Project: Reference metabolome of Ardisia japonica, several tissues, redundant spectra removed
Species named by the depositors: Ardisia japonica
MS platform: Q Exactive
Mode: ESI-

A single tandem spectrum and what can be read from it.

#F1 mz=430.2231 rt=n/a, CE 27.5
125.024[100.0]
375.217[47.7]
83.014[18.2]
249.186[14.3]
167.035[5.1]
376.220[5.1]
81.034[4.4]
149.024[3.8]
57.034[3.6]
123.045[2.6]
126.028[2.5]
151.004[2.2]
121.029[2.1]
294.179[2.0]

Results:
F1 (430.2231): Best ion formula, uncertain: C24H32NO6-.
Peak formulas, by exact mass: 375.217 = C22H31O5-; 249.186 = C16H25O2-; 167.035 = C8H7O4-; 125.024 = C6H5O3-; 83.014 = C4H3O2-; 81.034 = C5H5O-
